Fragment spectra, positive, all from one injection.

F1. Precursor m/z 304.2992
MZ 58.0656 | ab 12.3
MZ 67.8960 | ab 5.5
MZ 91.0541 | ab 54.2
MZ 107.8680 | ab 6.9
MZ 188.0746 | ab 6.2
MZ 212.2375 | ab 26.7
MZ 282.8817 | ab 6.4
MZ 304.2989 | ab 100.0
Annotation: Benzododecinium, CCCCCCCCCCCC[N+](C)(C)Cc1ccccc1 or a close isomer (C21H38N, [M]+). Likely class: Benzene and substituted derivatives. Confidence 0.94. Eluted at 380 s.
Possible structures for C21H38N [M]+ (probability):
- Benzododecinium, CCCCCCCCCCCC[N+](C)(C)Cc1ccccc1, p=0.94
- other, p=0.06
Peaks:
- 304.2989: C21H38N+ (precursor)
- 212.2375: C14H30N+ (loss of C7H8)
- 91.0541: C7H7+
- 58.0656: C3H8N+

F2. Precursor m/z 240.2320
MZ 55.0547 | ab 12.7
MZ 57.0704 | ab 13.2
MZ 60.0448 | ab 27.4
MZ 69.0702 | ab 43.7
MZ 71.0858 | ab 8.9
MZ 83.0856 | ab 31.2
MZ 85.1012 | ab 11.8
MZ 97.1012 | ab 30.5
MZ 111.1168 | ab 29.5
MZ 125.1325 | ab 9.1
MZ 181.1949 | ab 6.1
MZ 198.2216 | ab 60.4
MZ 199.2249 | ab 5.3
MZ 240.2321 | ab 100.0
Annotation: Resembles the [M+H-H2O]+ spectrum of N-(10-hydroxy-10-methylundecyl)acetamide (CC(=O)NCCCCCCCCCC(C)(C)O, m/z 226.2165); the precursor differs by +CH2. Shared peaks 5, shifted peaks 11. Ion formula C15H30NO+. Likely change: one more CH2 (methylated form or homolog). The link is tentative. Eluted at 710 s.
Peaks:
- 240.2321: C15H30NO+ (precursor)
- 198.2216: C13H28N+ (loss of C2H2O)
- 125.1325: C9H17+ (loss of C6H13NO)
- 111.1168: C8H15+ (loss of C7H15NO)
- 97.1012: C7H13+ (loss of C8H17NO)
- 85.1012: C6H13+ (loss of C9H17NO)
- 83.0856: C6H11+ (loss of C9H19NO)
- 71.0858: C5H11+ (loss of C10H19NO)
- 69.0702: C5H9+ (loss of C10H21NO)
- 60.0448: C2H6NO+ (loss of C13H24)
- 57.0704: C4H9+ (loss of C11H21NO)
- 55.0547: C4H7+ (loss of C11H23NO)

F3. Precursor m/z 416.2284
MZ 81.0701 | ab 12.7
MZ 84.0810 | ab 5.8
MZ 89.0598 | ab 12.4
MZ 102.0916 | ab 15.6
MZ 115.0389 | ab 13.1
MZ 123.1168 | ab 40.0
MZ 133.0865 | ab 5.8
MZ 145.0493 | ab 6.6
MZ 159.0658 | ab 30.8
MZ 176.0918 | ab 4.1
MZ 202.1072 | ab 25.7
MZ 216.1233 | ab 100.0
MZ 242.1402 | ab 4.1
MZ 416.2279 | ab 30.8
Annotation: C20H34NO8+; most likely C20H33NO8 as [M+H]+. No structure assigned. Confidence 0.96. Eluted at 159 s.
Peaks:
- 416.2279: C20H34NO8+ (precursor)
- 216.1233: C10H18NO4+
- 202.1072: C9H16NO4+
- 176.0918: C7H14NO4+
- 159.0658: C7H11O4+
- 145.0493: C6H9O4+
- 133.0865: C6H13O3+
- 123.1168: C9H15+
- 115.0389: C5H7O3+
- 102.0916: C5H12NO+
- 89.0598: C4H9O2+
- 84.0810: C5H10N+
- 81.0701: C6H9+

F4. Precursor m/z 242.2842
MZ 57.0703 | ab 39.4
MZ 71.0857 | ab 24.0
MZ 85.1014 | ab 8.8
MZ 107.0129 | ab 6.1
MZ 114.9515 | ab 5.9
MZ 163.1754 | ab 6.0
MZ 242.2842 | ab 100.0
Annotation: The ion is C16H36N+. Confidence 1.00. Eluted at 397 s.
Peaks:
- 242.2842: C16H36N+ (precursor)
- 85.1014: C6H13+ (loss of C10H23N)
- 71.0857: C5H11+ (loss of C11H25N)
- 57.0703: C4H9+ (loss of C12H27N)

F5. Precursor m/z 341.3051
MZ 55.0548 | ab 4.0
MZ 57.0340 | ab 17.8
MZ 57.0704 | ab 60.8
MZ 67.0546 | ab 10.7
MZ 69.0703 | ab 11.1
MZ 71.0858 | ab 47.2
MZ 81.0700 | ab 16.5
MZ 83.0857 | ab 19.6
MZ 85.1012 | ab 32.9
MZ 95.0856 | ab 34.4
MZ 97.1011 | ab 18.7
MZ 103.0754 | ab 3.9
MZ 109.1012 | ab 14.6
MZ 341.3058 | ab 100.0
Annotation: The ion is C21H41O3+. Likely class: Glycerolipids. Confidence 1.00. Eluted at 501 s.
Peaks:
- 341.3058: C21H41O3+ (precursor)
- 109.1012: C8H13+
- 103.0754: C5H11O2+
- 97.1011: C7H13+
- 95.0856: C7H11+
- 85.1012: C6H13+
- 83.0857: C6H11+
- 81.0700: C6H9+
- 71.0858: C5H11+
- 69.0703: C5H9+
- 67.0546: C5H7+
- 57.0704: C4H9+
- 57.0340: C3H5O+
- 55.0548: C4H7+

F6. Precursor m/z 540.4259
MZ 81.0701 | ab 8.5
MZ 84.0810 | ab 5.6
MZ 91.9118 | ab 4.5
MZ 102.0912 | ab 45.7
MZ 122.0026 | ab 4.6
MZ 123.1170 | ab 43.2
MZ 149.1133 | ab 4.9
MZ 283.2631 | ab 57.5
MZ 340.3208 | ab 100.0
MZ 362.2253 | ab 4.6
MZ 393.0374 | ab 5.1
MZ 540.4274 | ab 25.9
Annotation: C31H58NO6+; most likely C31H57NO6 as [M+H]+. No structure assigned. Likely class: Fatty Acyls. Confidence 0.95. Eluted at 441 s.
Possible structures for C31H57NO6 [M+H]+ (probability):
- CCCCCCCCCCCCCCCC(=O)OCCN1C(C)(C)CC(OC(=O)CCC(=O)O)CC1(C)C (in silico), p=0.23
- other, p=0.77
Peaks:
- 540.4274: C31H58NO6+ (precursor)
- 340.3208: C21H42NO2+
- 283.2631: C18H35O2+
- 123.1170: C9H15+
- 102.0912: C5H12NO+
- 84.0810: C5H10N+
- 81.0701: C6H9+

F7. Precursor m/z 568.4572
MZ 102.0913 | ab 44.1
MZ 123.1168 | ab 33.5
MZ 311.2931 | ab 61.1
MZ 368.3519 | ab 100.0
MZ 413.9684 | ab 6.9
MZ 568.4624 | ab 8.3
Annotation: C33H62NO6+; most likely C33H61NO6 as [M+H]+. No structure assigned. Likely class: Fatty Acyls. Confidence 0.97. Eluted at 487 s.
Possible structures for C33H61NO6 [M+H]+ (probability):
- CCCCCCCCCCCCCCCCCC(=O)OCCN1C(C)(C)CC(OC(=O)CCC(=O)O)CC1(C)C (in silico), p=0.22
- other, p=0.78
Peaks:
- 568.4624: C33H62NO6+ (precursor)
- 368.3519: C23H46NO2+
- 311.2931: C20H39O2+
- 123.1168: C9H15+
- 102.0913: C5H12NO+

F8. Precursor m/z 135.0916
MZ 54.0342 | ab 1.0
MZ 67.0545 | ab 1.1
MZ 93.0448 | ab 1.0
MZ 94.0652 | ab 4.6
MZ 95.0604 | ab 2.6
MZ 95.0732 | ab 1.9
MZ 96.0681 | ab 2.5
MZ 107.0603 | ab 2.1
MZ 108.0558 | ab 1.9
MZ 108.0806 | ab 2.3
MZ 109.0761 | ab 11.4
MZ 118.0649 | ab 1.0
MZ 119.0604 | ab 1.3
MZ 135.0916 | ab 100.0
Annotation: The ion is C8H11N2+. Confidence 1.00. Eluted at 706 s.
Peaks:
- 135.0916: C8H11N2+ (precursor)
- 119.0604: C7H7N2+ (loss of CH4)
- 118.0649: C8H8N+ (loss of NH3)
- 109.0761: C6H9N2+ (loss of C2H2)
- 108.0806: C7H10N+ (loss of HCN)
- 107.0603: C6H7N2+ (loss of C2H4)
- 95.0604: C5H7N2+ (loss of C3H4)
- 94.0652: C6H8N+ (loss of C2H3N)
- 93.0448: C5H5N2+ (loss of C3H6)
- 67.0545: C5H7+ (loss of C3H4N2)
- 54.0342: C3H4N+ (loss of C5H7N)

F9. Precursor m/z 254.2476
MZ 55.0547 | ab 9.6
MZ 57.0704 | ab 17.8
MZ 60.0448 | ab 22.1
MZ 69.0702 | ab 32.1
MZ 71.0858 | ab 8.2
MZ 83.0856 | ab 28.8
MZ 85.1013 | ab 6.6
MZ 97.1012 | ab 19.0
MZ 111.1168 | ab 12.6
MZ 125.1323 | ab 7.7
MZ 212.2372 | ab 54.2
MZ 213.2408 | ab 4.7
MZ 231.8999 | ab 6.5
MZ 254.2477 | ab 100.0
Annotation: C16H32NO+; most likely C16H31NO as [M+H]+. No structure assigned. Confidence 0.82. Eluted at 710 s.
Peaks:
- 254.2477: C16H32NO+ (precursor)
- 212.2372: C14H30N+ (loss of C2H2O)
- 125.1323: C9H17+ (loss of C7H15NO)
- 111.1168: C8H15+ (loss of C8H17NO)
- 97.1012: C7H13+ (loss of C9H19NO)
- 85.1013: C6H13+ (loss of C10H19NO)
- 83.0856: C6H11+ (loss of C10H21NO)
- 71.0858: C5H11+ (loss of C11H21NO)
- 69.0702: C5H9+ (loss of C11H23NO)
- 60.0448: C2H6NO+ (loss of C14H26)
- 57.0704: C4H9+ (loss of C12H23NO)
- 55.0547: C4H7+ (loss of C12H25NO)

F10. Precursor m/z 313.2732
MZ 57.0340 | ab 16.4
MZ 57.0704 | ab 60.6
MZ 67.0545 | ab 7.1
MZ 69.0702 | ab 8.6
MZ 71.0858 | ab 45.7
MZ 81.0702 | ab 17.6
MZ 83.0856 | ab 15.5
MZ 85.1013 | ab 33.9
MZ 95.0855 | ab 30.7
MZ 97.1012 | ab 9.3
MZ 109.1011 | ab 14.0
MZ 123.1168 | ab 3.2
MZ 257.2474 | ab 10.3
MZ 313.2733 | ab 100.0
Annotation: The ion is C19H37O3+. Likely class: Glycerolipids. Confidence 1.00. Eluted at 459 s.
Peaks:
- 313.2733: C19H37O3+ (precursor)
- 257.2474: C16H33O2+ (loss of C3H4O)
- 123.1168: C9H15+ (loss of C10H22O3)
- 109.1011: C8H13+
- 97.1012: C7H13+
- 95.0855: C7H11+
- 85.1013: C6H13+
- 83.0856: C6H11+
- 81.0702: C6H9+
- 71.0858: C5H11+
- 69.0702: C5H9+
- 67.0545: C5H7+
- 57.0704: C4H9+
- 57.0340: C3H5O+

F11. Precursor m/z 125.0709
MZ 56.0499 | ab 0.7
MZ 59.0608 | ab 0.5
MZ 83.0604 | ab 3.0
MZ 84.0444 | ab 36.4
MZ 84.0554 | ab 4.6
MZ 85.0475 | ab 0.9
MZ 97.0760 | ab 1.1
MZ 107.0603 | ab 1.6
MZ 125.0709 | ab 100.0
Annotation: The ion is C6H9N2O+. Likely class: Diazines. Confidence 1.00. Eluted at 706 s.
Peaks:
- 125.0709: C6H9N2O+ (precursor)
- 107.0603: C6H7N2+ (loss of H2O)
- 84.0444: C4H6NO+ (loss of C2H3N)
- 83.0604: C4H7N2+ (loss of C2H2O)

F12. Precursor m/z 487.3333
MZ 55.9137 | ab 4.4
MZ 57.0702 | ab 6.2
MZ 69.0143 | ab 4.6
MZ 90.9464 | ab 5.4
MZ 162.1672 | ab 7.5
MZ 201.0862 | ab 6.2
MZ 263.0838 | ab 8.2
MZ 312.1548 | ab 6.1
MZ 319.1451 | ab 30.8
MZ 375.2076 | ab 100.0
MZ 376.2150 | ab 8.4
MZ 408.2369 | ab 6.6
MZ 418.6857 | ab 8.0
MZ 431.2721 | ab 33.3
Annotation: C30H48O3P+; most likely C30H47O3P as [M+H]+. No structure assigned. Likely class: Benzene and substituted derivatives. Confidence 0.95. Eluted at 555 s.
Possible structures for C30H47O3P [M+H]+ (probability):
- CCP(=O)(Oc1ccc(C(C)(C)C)cc1C(C)(C)C)Oc1ccc(C(C)(C)C)cc1C(C)(C)C (in silico), p=0.08
- bis(2,4-ditert-butyl-6-methylphenyl) hydrogen phosphite, Cc1cc(C(C)(C)C)cc(C(C)(C)C)c1OP(O)Oc1c(C)cc(C(C)(C)C)cc1C(C)(C)C, p=0.06
- bis(2,4-ditert-butylphenyl) ethyl phosphite, CCOP(Oc1ccc(C(C)(C)C)cc1C(C)(C)C)Oc1ccc(C(C)(C)C)cc1C(C)(C)C, p=0.04
- bis(2,6-ditert-butyl-4-methylphenyl) hydrogen phosphite, Cc1cc(C(C)(C)C)c(OP(O)Oc2c(C(C)(C)C)cc(C)cc2C(C)(C)C)c(C(C)(C)C)c1, p=0.04
- other, p=0.78
Peaks:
- 431.2721: C26H40O3P+ (loss of C4H8)
- 375.2076: C22H32O3P+ (loss of C8H16)
- 319.1451: C18H24O3P+ (loss of C12H24)
- 263.0838: C14H16O3P+
- 57.0702: C4H9+

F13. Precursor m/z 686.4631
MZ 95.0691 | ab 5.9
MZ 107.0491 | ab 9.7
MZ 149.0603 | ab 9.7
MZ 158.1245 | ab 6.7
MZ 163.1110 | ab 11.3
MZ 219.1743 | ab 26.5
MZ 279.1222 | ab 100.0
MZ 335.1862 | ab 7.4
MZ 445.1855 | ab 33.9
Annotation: C40H64NO8+; most likely C40H60O8 as [M+NH4]+. No structure assigned. Likely class: Benzene and substituted derivatives. Confidence 0.95. Eluted at 520 s.
Possible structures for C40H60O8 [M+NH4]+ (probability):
- CC(C)(C)c1cc(CCC(=O)OCC2(COC(=O)CCc3cc(C(C)(C)C)c(O)c(C(C)(C)C)c3)COCOC2)cc(C(C)(C)C)c1O (in silico), p=0.19
- CC(COC=O)(COC(=O)CCc1cc(C(C)(C)C)c(O)c(C(C)(C)C)c1)COC(=O)CCc1cc(C(C)(C)C)c(O)c(C(C)(C)C)c1, p=0.05
- other, p=0.76
Peaks:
- 445.1855: C24H29O8+
- 335.1862: C19H27O5+
- 279.1222: C15H19O5+
- 219.1743: C15H23O+
- 163.1110: C11H15O+
- 149.0603: C9H9O2+
- 107.0491: C7H7O+

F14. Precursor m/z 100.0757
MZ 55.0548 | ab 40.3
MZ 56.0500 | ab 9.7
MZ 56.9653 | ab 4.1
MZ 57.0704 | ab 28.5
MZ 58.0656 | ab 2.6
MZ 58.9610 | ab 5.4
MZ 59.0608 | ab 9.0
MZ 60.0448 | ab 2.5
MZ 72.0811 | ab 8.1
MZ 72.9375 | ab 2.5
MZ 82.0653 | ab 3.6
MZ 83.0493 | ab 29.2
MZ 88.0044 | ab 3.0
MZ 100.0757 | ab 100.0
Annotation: The ion is C5H10NO+. Confidence 1.00. Eluted at 201 s.
Peaks:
- 100.0757: C5H10NO+ (precursor)
- 83.0493: C5H7O+ (loss of NH3)
- 82.0653: C5H8N+ (loss of H2O)
- 72.0811: C4H10N+ (loss of CO)
- 60.0448: C2H6NO+ (loss of C3H4)
- 58.0656: C3H8N+ (loss of C2H2O)
- 57.0704: C4H9+ (loss of HNCO)
- 56.0500: C3H6N+ (loss of C2H4O)
- 55.0548: C4H7+ (loss of CH3NO)

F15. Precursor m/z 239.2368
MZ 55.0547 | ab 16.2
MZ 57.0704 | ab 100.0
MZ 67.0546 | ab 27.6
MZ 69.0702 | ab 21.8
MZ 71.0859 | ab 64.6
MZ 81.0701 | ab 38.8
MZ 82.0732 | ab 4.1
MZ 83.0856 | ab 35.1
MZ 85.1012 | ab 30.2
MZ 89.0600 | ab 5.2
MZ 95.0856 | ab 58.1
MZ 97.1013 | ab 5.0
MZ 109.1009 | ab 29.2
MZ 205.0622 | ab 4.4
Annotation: The ion is C16H31O+. Likely class: Fatty Acyls. Confidence 1.00. Eluted at 464 s.
Peaks:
- 109.1009: C8H13+ (loss of C8H18O)
- 97.1013: C7H13+ (loss of C9H18O)
- 95.0856: C7H11+ (loss of C9H20O)
- 85.1012: C6H13+ (loss of C10H18O)
- 83.0856: C6H11+ (loss of C10H20O)
- 81.0701: C6H9+ (loss of C10H22O)
- 71.0859: C5H11+ (loss of C11H20O)
- 69.0702: C5H9+ (loss of C11H22O)
- 67.0546: C5H7+ (loss of C11H24O)
- 57.0704: C4H9+ (loss of C12H22O)
- 55.0547: C4H7+ (loss of C12H24O)

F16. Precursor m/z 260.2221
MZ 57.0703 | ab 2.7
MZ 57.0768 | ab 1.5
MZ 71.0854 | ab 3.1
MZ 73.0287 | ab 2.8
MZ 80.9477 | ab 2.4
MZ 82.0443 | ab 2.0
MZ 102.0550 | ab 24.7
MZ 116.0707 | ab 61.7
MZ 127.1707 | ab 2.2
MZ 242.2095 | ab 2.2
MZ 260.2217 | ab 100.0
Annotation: C14H30NO3+; most likely C14H29NO3 as [M+H]+. No structure assigned. Confidence 0.89. Eluted at 268 s.
Peaks:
- 260.2217: C14H30NO3+ (precursor)
- 116.0707: C5H10NO2+ (loss of C9H20O)
- 102.0550: C4H8NO2+ (loss of C10H22O)
- 73.0287: C3H5O2+ (loss of C11H25NO)
- 71.0854: C5H11+ (loss of C9H19NO3)
- 57.0703: C4H9+

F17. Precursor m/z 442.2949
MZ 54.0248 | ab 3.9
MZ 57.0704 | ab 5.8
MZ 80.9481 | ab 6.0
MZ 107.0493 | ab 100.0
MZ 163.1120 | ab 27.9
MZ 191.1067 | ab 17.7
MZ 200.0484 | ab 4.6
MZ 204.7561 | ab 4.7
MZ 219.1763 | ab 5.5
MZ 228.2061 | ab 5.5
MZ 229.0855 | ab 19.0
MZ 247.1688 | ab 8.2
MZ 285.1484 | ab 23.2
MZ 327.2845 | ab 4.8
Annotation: C27H40NO4+; most likely C27H36O4 as [M+NH4]+. No structure assigned. Likely class: Benzene and substituted derivatives. Confidence 0.95. Eluted at 489 s.
Peaks:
- 285.1484: C18H21O3+ (loss of C9H19NO)
- 247.1688: C16H23O2+ (loss of C11H17NO2)
- 229.0855: C14H13O3+
- 191.1067: C12H15O2+
- 163.1120: C11H15O+
- 107.0493: C7H7O+
- 57.0704: C4H9+

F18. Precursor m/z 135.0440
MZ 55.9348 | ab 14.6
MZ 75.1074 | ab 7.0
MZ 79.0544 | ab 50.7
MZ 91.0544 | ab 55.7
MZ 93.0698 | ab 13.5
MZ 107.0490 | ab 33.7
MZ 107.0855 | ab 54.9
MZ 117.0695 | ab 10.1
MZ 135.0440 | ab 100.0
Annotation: The ion is C8H7O2+. Confidence 1.00. Eluted at 139 s.
Possible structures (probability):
- Phthalide, O=C1OCc2ccccc21 as [M+H]+, p=0.22
- Mandelic acid, O=C(O)C(O)c1ccccc1 as [M+H-H2O]+, p=0.04
- Phthalaldehyde, O=Cc1ccccc1C=O as [M+H]+, p=0.03
- other, p=0.71
Peaks:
- 135.0440: C8H7O2+ (precursor)
- 107.0490: C7H7O+ (loss of CO)
- 91.0544: C7H7+ (loss of CO2)
- 79.0544: C6H7+ (loss of C2O2)

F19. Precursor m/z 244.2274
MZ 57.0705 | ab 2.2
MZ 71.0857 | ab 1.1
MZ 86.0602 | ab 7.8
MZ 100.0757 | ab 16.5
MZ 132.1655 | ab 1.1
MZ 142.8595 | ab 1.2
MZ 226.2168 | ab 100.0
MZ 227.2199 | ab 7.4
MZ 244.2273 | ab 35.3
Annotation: C14H30NO2+; most likely C14H29NO2 as [M+H]+. No structure assigned. Confidence 0.95. Eluted at 265 s.
Peaks:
- 244.2273: C14H30NO2+ (precursor)
- 226.2168: C14H28NO+ (loss of H2O)
- 100.0757: C5H10NO+ (loss of C9H20O)
- 86.0602: C4H8NO+ (loss of C10H22O)

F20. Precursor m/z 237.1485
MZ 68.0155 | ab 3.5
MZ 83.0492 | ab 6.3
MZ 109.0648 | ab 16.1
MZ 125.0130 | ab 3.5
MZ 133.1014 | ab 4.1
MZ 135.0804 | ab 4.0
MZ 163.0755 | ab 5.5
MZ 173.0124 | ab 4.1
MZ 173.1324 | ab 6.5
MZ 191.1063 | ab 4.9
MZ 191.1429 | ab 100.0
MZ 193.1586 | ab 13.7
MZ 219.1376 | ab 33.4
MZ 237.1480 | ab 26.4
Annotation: C14H21O3+; most likely C14H20O3 as [M+H]+. No structure assigned. Confidence 0.95. Eluted at 290 s.
Peaks:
- 237.1480: C14H21O3+ (precursor)
- 219.1376: C14H19O2+ (loss of H2O)
- 193.1586: C13H21O+ (loss of CO2)
- 191.1429: C13H19O+ (loss of CH2O2)
- 191.1063: C12H15O2+ (loss of C2H6O)
- 173.1324: C13H17+ (loss of CH2O2 + H2O)
- 163.0755: C10H11O2+ (loss of C4H10O)
- 135.0804: C9H11O+ (loss of C5H10O2)
- 133.1014: C10H13+ (loss of C4H8O3)
- 109.0648: C7H9O+ (loss of C7H12O2)
- 83.0492: C5H7O+ (loss of C9H14O2)

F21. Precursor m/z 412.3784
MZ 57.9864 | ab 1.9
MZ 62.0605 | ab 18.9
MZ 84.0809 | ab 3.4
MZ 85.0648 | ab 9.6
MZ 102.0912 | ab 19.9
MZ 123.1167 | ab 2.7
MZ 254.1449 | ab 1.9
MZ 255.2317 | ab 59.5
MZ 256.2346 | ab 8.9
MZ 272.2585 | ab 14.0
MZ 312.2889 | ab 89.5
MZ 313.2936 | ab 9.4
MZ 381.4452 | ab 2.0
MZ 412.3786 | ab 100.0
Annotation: C25H50NO3+; most likely C25H49NO3 as [M+H]+. No structure assigned. Likely class: Fatty Acyls. Confidence 0.88. Eluted at 390 s.
Possible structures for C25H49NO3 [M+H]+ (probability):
- CCCCCCCCCCCCCC(=O)OCCN1C(C)(C)CC(O)CC1(C)C (in silico), p=0.18
- other, p=0.82
Peaks:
- 412.3786: C25H50NO3+ (precursor)
- 312.2889: C19H38NO2+ (loss of C6H12O)
- 272.2585: C16H34NO2+ (loss of C9H16O)
- 255.2317: C16H31O2+ (loss of C9H19NO)
- 102.0912: C5H12NO+
- 85.0648: C5H9O+
- 62.0605: C2H8NO+

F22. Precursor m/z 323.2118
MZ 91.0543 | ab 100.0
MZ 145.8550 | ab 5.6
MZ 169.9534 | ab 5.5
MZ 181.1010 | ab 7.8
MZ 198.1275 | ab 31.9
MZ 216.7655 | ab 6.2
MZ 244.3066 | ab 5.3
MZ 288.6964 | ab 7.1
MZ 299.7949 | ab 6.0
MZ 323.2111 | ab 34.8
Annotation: C21H27N2O+; most likely C21H26N2O as [M+H]+. No structure assigned. Confidence 0.97. Eluted at 381 s.
Possible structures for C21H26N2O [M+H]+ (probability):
- 3-Cyclohexyl-1,1-dibenzylurea, O=C(NC1CCCCC1)N(Cc1ccccc1)Cc1ccccc1, p=0.34
- other, p=0.66
Peaks:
- 323.2111: C21H27N2O+ (precursor)
- 198.1275: C14H16N+ (loss of C7H11NO)
- 181.1010: C14H13+ (loss of C7H14N2O)
- 91.0543: C7H7+

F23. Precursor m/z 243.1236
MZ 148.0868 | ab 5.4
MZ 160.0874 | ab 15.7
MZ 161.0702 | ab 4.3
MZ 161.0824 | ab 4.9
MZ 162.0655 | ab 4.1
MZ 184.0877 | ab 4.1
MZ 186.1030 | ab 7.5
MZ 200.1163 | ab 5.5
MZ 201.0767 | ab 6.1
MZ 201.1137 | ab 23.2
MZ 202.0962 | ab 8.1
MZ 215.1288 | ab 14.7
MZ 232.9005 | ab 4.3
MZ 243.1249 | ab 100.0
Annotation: Tentative composition C13H15N4O+. This ion alone may not settle the call. Confidence 0.81. Eluted at 706 s.
Peaks:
- 243.1249: C13H15N4O+ (precursor)
- 215.1288: C12H15N4+ (loss of CO)
- 201.1137: C11H13N4+ (loss of C2H2O)
- 201.0767: C10H9N4O+ (loss of C3H6)
- 186.1030: C11H12N3+ (loss of C2H3NO)
- 184.0877: C11H10N3+ (loss of C2H5NO)
- 162.0655: C8H8N3O+ (loss of C5H7N)
- 161.0824: C8H9N4+ (loss of C5H6O)
- 161.0702: C9H9N2O+ (loss of C4H6N2)
- 160.0874: C9H10N3+ (loss of C4H5NO)
- 148.0868: C8H10N3+ (loss of C5H5NO)

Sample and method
Mass spectrometer: Q Exactive
This injection: run type: blank
Data set: SEED - Saliva Dataset
Repository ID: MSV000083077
